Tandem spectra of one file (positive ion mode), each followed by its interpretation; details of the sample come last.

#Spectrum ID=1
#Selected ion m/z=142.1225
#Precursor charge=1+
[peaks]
142.1226:819 [precursor]
139.9822:11
131.9744:26
120.0235:80
118.9681:12
116.9661:45
113.9636:70
97.0077:14
90.9477:17
84.0890:10
83.0856:359 [C6H11+ loss of C2H5NO]
80.9452:10
79.0181:19
72.9374:35
60.0448:999 [C2H6NO+ loss of C6H10]
56.9427:18
55.0547:100 [C4H7+ loss of C4H9NO]
$$$$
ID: Ion C8H16NO+, likely [M+H]+ of C8H15NO; structure open. Eluted at 2.6 min.
Structure candidates for C8H15NO [M+H]+, most likely first: N-Cyclohexylacetamide, CC(=O)NC1CCCCC1 47%; not listed 53%

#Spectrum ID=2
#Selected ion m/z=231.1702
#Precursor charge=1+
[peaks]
145.9145:68
106.0862:999 [C4H12NO2+ loss of C7H11NO]
97.9297:53
88.0758:83 [C4H10NO+ loss of C7H13NO2]
84.9596:139
75.8744:54
$$$$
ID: Ion C11H23N2O3+, likely [M+H]+ of C11H22N2O3; structure open. Eluted at 2.7 min.
Structure candidates for C11H22N2O3 [M+H]+, most likely first: 1-cyclohexyl-3-(1,3-dihydroxy-2-methylpropan-2-yl)urea, CC(CO)(CO)NC(=O)NC1CCCCC1 20%; not listed 80%

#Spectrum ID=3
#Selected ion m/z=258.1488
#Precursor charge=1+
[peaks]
258.1488:304 [precursor]
214.0945:76
213.0909:999 [C14H13O2+ loss of C2H7N]
146.1625:53
140.0684:145
137.0599:125 [C8H9O2+ loss of C8H11N]
121.1236:56
119.0490:459 [C8H7O+ loss of C8H13NO]
107.0492:65 [C7H7O+ loss of C9H13NO]
91.8668:56
59.9023:55
$$$$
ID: Composition C16H20NO2+; not identified further. Likely class: Benzene and substituted derivatives. Eluted at 2.8 min.

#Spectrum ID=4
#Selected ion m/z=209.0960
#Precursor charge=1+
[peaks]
209.0961:999 [precursor]
194.0721:85 [C14H10O+•]
191.0853:144 [C15H11+ loss of H2O]
187.0302:33
184.0922:40
182.1031:47
181.1010:468 [C14H13+ loss of CO]
181.0656:53 [C13H9O+ loss of C2H4]
166.0775:470 [C13H10+•]
165.0706:264 [C13H9+ loss of C2H4O]
165.0378:56
153.0698:100 [C12H9+ loss of C3H4O]
149.0594:41
141.0703:41 [C11H9+ loss of C4H4O]
108.0632:30
100.9407:29
99.0643:30
84.9598:37
$$$$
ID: Composition C15H13O+; not identified further. Eluted at 2.8 min.

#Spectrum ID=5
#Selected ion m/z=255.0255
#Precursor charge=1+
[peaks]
255.0259:778 [precursor]
235.8025:57
232.9285:108
179.0622:154
178.0558:999 [C9H10N2S+•]
158.9279:88
149.0292:615 [C8H7NS+•]
108.9552:48
104.0164:140 [C3H6NOS+ loss of C7H5NOS]
92.9129:49
76.0218:430 [C2H6NS+ loss of C8H5NO2S]
72.0447:226 [C3H6NO+ loss of C7H5NOS2]
$$$$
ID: Ion formula probably C10H11N2O2S2+. Eluted at 2.9 min.

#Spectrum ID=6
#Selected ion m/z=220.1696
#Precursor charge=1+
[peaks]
220.1697:906 [precursor]
197.0120:75
164.8122:22
115.1307:27
114.1278:746 [C7H16N+ loss of C7H6O]
108.0525:36
107.0491:999 [C7H7O+ loss of C7H15N]
90.9767:113
51.0519:18
$$$$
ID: Ion C14H22NO+, likely [M+H]+ of C14H21NO; structure open. Eluted at 2.9 min.

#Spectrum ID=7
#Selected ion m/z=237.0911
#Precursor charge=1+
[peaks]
237.0913:999 [precursor]
222.8920:53
222.0707:43
219.0802:56 [C16H11O+ loss of H2O]
209.0963:548 [C15H13O+ loss of CO]
194.0727:284 [C14H10O+•]
191.0854:194 [C15H11+ loss of CH2O2]
190.0777:82 [C15H10+•]
189.1392:56
183.0805:79 [C13H11O+ loss of C3H2O]
181.1011:468 [C14H13+ loss of C2O2]
181.0646:73 [C13H9O+ loss of C3H4O]
179.0851:58 [C14H11+ loss of C2H2O2]
178.0774:61
167.0846:133 [C13H11+ loss of C3H2O2]
166.0779:810 [C13H10+•]
165.0699:650 [C13H9+ loss of C3H4O2]
155.0852:116 [C12H11+ loss of C4H2O2]
153.0701:201 [C12H9+ loss of C4H4O2]
152.0626:47
144.0570:105 [C10H8O+•]
141.0699:92 [C11H9+ loss of C5H4O2]
131.0495:42 [C9H7O+ loss of C7H6O]
116.0621:67
115.0540:47 [C9H7+ loss of C7H6O2]
$$$$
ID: Composition C16H13O2+; not identified further. Eluted at 3.1 min.

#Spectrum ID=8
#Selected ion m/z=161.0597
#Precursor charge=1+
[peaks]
161.0597:536 [precursor]
134.0686:38
133.0648:605 [C9H9O+ loss of CO]
117.0700:80 [C9H9+ loss of CO2]
115.0542:167 [C9H7+ loss of CH2O2]
106.0727:14
106.0369:49
105.0698:56 [C8H9+ loss of C2O2]
105.0335:999 [C7H5O+ loss of C3H4O]
103.0541:17
95.0492:30
91.0543:19
84.9598:25
56.9655:11
51.9526:11
50.0799:12
50.0628:11
$$$$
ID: Composition C10H9O2+; not identified further. Eluted at 3.1 min.

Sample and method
Sample origin: Marinobacter
MS platform: Q Exactive
Study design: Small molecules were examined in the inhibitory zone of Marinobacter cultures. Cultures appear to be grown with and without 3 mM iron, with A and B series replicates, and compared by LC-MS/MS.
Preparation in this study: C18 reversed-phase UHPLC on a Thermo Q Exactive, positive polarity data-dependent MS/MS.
Dataset: Bacterial inhibitory zone exp 20190118
Accession: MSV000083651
